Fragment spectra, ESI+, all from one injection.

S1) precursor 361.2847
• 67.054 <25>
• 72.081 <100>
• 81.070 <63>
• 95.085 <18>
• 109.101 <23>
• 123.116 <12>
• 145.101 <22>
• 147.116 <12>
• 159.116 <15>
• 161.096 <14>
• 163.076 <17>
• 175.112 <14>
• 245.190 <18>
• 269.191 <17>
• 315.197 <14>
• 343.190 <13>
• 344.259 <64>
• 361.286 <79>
Ion formula probably C22H37N2O2+. Observed at 4.6 min.
Fragment ions: 67.054: C5H7+; 72.081: C4H10N+; 81.070: C6H9+; 95.085: C7H11+; 109.101: C8H13+; 123.116: C9H15+; 145.101: C11H13+; 147.116: C11H15+; 159.116: C12H15+; 161.096: C11H13O+; 163.076: C10H11O2+; 175.112: C12H15O+; 245.190: C17H25O+; 269.191: C19H25O+; 344.259: C22H34NO2+; 361.286: C22H37N2O2+ precursor

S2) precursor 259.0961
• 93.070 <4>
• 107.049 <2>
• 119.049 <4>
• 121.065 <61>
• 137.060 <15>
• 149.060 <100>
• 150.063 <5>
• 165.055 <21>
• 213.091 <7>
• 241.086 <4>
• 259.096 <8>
[M+H]+ of C15H14O4: O-Desmethylangolensin, CC(C(=O)c1ccc(O)cc1O)c1ccc(O)cc1. Observed at 4.4 min.
Ranked candidates for C15H14O4 [M+H]+: O-Desmethylangolensin, CC(C(=O)c1ccc(O)cc1O)c1ccc(O)cc1: 0.97; other: 0.03
Fragment ions: 121.065: C8H9O+ (piece *C(C)c1ccc(O)cc1); 137.060: C8H9O2+; 149.060: C9H9O2+ (piece *C(=O)C(C)c1ccc(O)cc1); 165.055: C9H9O3+ (piece *C(C)C(=O)c1ccc(O)cc1O); 213.091: C14H13O2+; 241.086: C15H13O3+; 259.096: C15H15O4+ precursor

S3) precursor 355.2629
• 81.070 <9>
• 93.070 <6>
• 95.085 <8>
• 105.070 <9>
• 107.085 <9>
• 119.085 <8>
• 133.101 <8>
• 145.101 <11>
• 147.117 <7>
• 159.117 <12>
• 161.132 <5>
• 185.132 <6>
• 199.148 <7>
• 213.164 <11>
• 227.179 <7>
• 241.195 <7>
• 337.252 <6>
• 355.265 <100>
Ion formula C24H35O2+; adduct and structure open. May be an in-source fragment. Observed at 4.3 min.
Fragment ions: 81.070: C6H9+; 93.070: C7H9+; 95.085: C7H11+; 105.070: C8H9+; 107.085: C8H11+; 119.085: C9H11+; 133.101: C10H13+; 145.101: C11H13+; 147.117: C11H15+; 159.117: C12H15+; 161.132: C12H17+; 185.132: C14H17+; 199.148: C15H19+; 213.164: C16H21+; 227.179: C17H23+; 241.195: C18H25+; 337.252: C24H33O+; 355.265: C24H35O2+ precursor

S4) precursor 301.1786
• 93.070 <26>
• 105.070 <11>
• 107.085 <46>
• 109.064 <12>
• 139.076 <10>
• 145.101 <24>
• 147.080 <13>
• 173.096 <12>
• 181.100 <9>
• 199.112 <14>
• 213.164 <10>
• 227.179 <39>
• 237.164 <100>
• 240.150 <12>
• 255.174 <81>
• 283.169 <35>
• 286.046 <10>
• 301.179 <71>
Ion formula probably C19H25O3+. Observed at 4.4 min.
Fragment ions: 93.070: C7H9+; 105.070: C8H9+; 107.085: C8H11+; 109.064: C7H9O+; 139.076: C8H11O2+; 145.101: C11H13+; 147.080: C10H11O+; 173.096: C12H13O+; 181.100: C14H13+; 199.112: C14H15O+; 213.164: C16H21+; 227.179: C17H23+; 237.164: C18H21+; 240.150: C17H20O+•; 255.174: C18H23O+; 283.169: C19H23O2+; 301.179: C19H25O3+ precursor

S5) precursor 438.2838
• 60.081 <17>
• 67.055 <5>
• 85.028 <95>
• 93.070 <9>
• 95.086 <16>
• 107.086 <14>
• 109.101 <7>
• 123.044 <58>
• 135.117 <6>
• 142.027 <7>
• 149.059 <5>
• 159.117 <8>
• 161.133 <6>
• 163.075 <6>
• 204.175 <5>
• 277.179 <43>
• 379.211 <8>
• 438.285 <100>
acylcarnitine; CAR 17:4;O2; C24H39NO6; [M+H]+. Observed at 4.4 min.
Fragment ions: 60.081: C3H10N+; 67.055: C5H7+; 85.028: C4H5O2+; 93.070: C7H9+; 95.086: C7H11+; 107.086: C8H11+; 109.101: C8H13+; 123.044: C7H7O2+; 135.117: C10H15+; 149.059: C9H9O2+; 159.117: C12H15+; 161.133: C12H17+; 163.075: C10H11O2+; 204.175: C14H22N+; 277.179: C17H25O3+; 379.211: C21H31O6+; 438.285: C24H40NO6+ precursor

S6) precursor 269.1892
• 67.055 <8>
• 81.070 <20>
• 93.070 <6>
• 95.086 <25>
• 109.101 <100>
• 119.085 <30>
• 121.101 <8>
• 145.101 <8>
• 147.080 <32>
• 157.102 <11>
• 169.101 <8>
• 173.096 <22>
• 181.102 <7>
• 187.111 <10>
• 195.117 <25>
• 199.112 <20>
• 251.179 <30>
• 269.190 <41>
Ion formula C19H25O+; adduct and structure open. Observed at 4.5 min.
Fragment ions: 67.055: C5H7+; 81.070: C6H9+; 93.070: C7H9+; 95.086: C7H11+; 109.101: C8H13+; 119.085: C9H11+; 121.101: C9H13+; 145.101: C11H13+; 147.080: C10H11O+; 157.102: C12H13+; 169.101: C13H13+; 173.096: C12H13O+; 181.102: C14H13+; 187.111: C13H15O+; 195.117: C15H15+; 199.112: C14H15O+; 251.179: C19H23+; 269.190: C19H25O+ precursor

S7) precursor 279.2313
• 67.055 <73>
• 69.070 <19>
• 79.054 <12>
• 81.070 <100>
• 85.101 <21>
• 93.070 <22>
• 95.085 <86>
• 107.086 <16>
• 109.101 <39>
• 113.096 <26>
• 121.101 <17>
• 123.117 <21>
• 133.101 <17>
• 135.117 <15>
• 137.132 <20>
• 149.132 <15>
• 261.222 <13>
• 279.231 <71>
Ion formula C18H31O2+; adduct and structure open. Observed at 4.6 min.
Fragment ions: 67.055: C5H7+; 69.070: C5H9+; 79.054: C6H7+; 81.070: C6H9+; 85.101: C6H13+; 93.070: C7H9+; 95.085: C7H11+; 107.086: C8H11+; 109.101: C8H13+; 113.096: C7H13O+; 121.101: C9H13+; 123.117: C9H15+; 133.101: C10H13+; 135.117: C10H15+; 137.132: C10H17+; 149.132: C11H17+; 261.222: C18H29O+; 279.231: C18H31O2+ precursor

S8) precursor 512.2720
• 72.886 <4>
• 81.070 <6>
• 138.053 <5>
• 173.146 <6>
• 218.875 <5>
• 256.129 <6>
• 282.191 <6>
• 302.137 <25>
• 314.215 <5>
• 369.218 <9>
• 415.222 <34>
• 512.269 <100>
No confident match or formula. Observed at 4.5 min.

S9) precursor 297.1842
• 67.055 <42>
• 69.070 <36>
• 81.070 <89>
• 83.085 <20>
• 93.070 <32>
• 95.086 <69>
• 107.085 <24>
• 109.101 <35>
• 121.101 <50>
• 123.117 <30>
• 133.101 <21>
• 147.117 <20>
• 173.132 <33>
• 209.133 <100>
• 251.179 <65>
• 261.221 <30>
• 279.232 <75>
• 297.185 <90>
Ion formula C20H25O2+; adduct and structure open. Observed at 4.5 min.
Fragment ions: 67.055: C5H7+; 69.070: C5H9+; 81.070: C6H9+; 83.085: C6H11+; 93.070: C7H9+; 95.086: C7H11+; 107.085: C8H11+; 109.101: C8H13+; 121.101: C9H13+; 123.117: C9H15+; 133.101: C10H13+; 147.117: C11H15+; 173.132: C13H17+; 209.133: C16H17+; 251.179: C19H23+; 297.185: C20H25O2+ precursor

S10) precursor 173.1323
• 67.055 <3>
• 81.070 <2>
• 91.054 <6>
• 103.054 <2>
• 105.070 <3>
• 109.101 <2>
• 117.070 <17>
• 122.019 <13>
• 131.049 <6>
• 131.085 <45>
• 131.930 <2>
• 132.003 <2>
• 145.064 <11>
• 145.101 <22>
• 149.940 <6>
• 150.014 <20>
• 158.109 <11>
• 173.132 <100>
Ion formula C13H17+; adduct and structure open. Observed at 4.6 min.
Fragment ions: 67.055: C5H7+; 81.070: C6H9+; 91.054: C7H7+; 103.054: C8H7+; 105.070: C8H9+; 109.101: C8H13+; 117.070: C9H9+; 131.085: C10H11+; 145.101: C11H13+; 158.109: C12H14+•; 173.132: C13H17+ precursor

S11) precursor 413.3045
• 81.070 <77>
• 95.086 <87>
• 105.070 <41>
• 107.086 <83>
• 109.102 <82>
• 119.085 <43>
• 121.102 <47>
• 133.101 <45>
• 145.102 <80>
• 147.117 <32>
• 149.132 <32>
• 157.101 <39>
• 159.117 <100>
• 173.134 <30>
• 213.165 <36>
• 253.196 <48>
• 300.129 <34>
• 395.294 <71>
Not annotated. Observed at 4.6 min.

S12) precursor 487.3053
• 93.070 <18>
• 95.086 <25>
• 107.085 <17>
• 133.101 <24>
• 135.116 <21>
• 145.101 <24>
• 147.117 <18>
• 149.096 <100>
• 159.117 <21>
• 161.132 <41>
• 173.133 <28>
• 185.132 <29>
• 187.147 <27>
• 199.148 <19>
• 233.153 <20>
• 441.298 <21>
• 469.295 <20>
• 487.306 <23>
Ion formula C29H43O6+; adduct and structure open. Observed at 4.6 min.
Fragment ions: 93.070: C7H9+; 95.086: C7H11+; 107.085: C8H11+; 133.101: C10H13+; 135.116: C10H15+; 145.101: C11H13+; 147.117: C11H15+; 149.096: C10H13O+; 159.117: C12H15+; 161.132: C12H17+; 173.133: C13H17+; 185.132: C14H17+; 187.147: C14H19+; 199.148: C15H19+; 233.153: C15H21O2+; 441.298: C28H41O4+; 469.295: C29H41O5+; 487.306: C29H43O6+ precursor

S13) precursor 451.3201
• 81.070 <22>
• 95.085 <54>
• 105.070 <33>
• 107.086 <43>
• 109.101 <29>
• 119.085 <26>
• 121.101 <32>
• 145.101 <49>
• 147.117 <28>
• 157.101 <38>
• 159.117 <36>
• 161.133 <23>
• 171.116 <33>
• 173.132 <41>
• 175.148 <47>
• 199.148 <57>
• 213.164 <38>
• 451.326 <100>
Level 3: related to the [M+H-H2O]+ ion of enoxolone, CC1(C(=O)O)CCC2(C)CCC3(C)C(=CC(=O)C4C5(C)CCC(O)C(C)(C)C5CCC43C)C2C1, with -H2 (-2.0157 Da). That gives C30H43O3+. The formula is firmer than the structure. Observed at 4.5 min.
Fragment ions: 81.070: C6H9+; 95.085: C7H11+; 105.070: C8H9+; 107.086: C8H11+; 109.101: C8H13+; 119.085: C9H11+; 121.101: C9H13+; 145.101: C11H13+; 147.117: C11H15+; 157.101: C12H13+; 159.117: C12H15+; 161.133: C12H17+; 171.116: C13H15+; 173.132: C13H17+; 175.148: C13H19+; 199.148: C15H19+

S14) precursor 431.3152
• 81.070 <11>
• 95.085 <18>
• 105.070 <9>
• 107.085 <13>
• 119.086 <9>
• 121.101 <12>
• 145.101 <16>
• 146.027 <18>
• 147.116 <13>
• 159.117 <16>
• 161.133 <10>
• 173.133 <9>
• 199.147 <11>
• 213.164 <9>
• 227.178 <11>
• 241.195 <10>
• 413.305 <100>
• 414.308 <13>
Ion formula C27H43O4+; adduct and structure open. Observed at 4.4 min.
Fragment ions: 81.070: C6H9+; 95.085: C7H11+; 105.070: C8H9+; 107.085: C8H11+; 119.086: C9H11+; 121.101: C9H13+; 145.101: C11H13+; 147.116: C11H15+; 159.117: C12H15+; 161.133: C12H17+; 173.133: C13H17+; 213.164: C16H21+; 227.178: C17H23+; 241.195: C18H25+; 413.305: C27H41O3+

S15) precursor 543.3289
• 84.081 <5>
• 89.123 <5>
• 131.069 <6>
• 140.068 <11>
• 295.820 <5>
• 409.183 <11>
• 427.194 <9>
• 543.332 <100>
No confident match or formula. Observed at 4.3 min.

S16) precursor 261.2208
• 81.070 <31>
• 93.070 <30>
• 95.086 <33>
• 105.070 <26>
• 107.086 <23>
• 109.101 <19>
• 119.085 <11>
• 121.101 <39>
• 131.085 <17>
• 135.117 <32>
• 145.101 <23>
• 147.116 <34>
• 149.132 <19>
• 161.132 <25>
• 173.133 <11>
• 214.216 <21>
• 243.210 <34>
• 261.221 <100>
Ion formula C18H29O+; adduct and structure open. Observed at 4.4 min.
Fragment ions: 81.070: C6H9+; 93.070: C7H9+; 95.086: C7H11+; 105.070: C8H9+; 107.086: C8H11+; 109.101: C8H13+; 119.085: C9H11+; 121.101: C9H13+; 131.085: C10H11+; 135.117: C10H15+; 145.101: C11H13+; 147.116: C11H15+; 149.132: C11H17+; 161.132: C12H17+; 173.133: C13H17+; 243.210: C18H27+; 261.221: C18H29O+ precursor

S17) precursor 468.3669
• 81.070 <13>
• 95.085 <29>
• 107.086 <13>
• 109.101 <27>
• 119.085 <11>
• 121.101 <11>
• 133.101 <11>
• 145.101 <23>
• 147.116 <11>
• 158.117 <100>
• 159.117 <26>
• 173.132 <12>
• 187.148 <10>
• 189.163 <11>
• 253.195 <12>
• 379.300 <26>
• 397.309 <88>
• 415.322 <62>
Ion formula C27H50NO5+; adduct and structure open. Observed at 4.3 min.
Fragment ions: 81.070: C6H9+; 95.085: C7H11+; 107.086: C8H11+; 109.101: C8H13+; 119.085: C9H11+; 121.101: C9H13+; 133.101: C10H13+; 145.101: C11H13+; 147.116: C11H15+; 158.117: C8H16NO2+; 159.117: C12H15+; 173.132: C13H17+; 187.148: C14H19+; 189.163: C14H21+; 253.195: C19H25+; 379.300: C27H39O+; 397.309: C27H41O2+; 415.322: C27H43O3+

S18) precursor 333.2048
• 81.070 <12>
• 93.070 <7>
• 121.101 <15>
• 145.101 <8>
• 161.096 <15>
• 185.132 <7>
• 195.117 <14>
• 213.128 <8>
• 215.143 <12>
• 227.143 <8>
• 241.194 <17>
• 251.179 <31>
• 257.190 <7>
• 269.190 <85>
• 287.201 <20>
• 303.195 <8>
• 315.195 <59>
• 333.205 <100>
C20H29O4+; most likely C20H28O4 as [M+H]+. No structure assigned. Observed at 4.4 min.
Fragment ions: 81.070: C6H9+; 93.070: C7H9+; 121.101: C9H13+; 145.101: C11H13+; 161.096: C11H13O+; 185.132: C14H17+; 213.128: C15H17O+; 215.143: C15H19O+; 227.143: C16H19O+; 241.194: C18H25+; 251.179: C19H23+; 257.190: C18H25O+; 269.190: C19H25O+; 287.201: C19H27O2+; 303.195: C19H27O3+; 315.195: C20H27O3+; 333.205: C20H29O4+ precursor

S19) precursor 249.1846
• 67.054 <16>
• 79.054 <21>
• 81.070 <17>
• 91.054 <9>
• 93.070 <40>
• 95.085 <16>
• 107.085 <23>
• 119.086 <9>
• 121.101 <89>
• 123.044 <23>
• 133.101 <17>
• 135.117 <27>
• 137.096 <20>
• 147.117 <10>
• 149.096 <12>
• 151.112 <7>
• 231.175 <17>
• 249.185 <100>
Ion formula C16H25O2+; adduct and structure open. Observed at 4.4 min.
Fragment ions: 67.054: C5H7+; 79.054: C6H7+; 81.070: C6H9+; 91.054: C7H7+; 93.070: C7H9+; 95.085: C7H11+; 107.085: C8H11+; 119.086: C9H11+; 121.101: C9H13+; 123.044: C7H7O2+; 133.101: C10H13+; 135.117: C10H15+; 137.096: C9H13O+; 147.117: C11H15+; 149.096: C10H13O+; 151.112: C10H15O+; 231.175: C16H23O+; 249.185: C16H25O2+ precursor

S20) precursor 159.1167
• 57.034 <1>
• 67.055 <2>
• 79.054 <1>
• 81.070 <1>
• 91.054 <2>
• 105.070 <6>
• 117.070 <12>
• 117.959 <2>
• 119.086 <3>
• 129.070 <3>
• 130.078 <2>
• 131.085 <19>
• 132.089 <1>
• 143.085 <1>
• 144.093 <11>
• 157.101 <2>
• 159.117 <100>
Ion formula C12H15+; adduct and structure open. Observed at 4.5 min.
Fragment ions: 67.055: C5H7+; 91.054: C7H7+; 105.070: C8H9+; 117.070: C9H9+; 119.086: C9H11+; 129.070: C10H9+; 131.085: C10H11+; 143.085: C11H11+; 144.093: C11H12+•; 159.117: C12H15+ precursor

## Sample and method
Species: Mus musculus
Instrument: Q Exactive
Study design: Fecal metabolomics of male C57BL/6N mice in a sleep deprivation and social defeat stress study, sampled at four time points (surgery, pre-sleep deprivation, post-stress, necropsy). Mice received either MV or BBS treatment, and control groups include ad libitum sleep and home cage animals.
Sample metadata: time: surgery; sleep: sleep deprivation; treatment: MV; material: stool; method: C18 reverse phase, positive mode, Q Exactive; latitude and longitude as deposited: 42.06 N, 87.67 W; strain: C57BL/6N; extract: methanol-water (1:1)
Data set: ONR Primary - Stool
Accession: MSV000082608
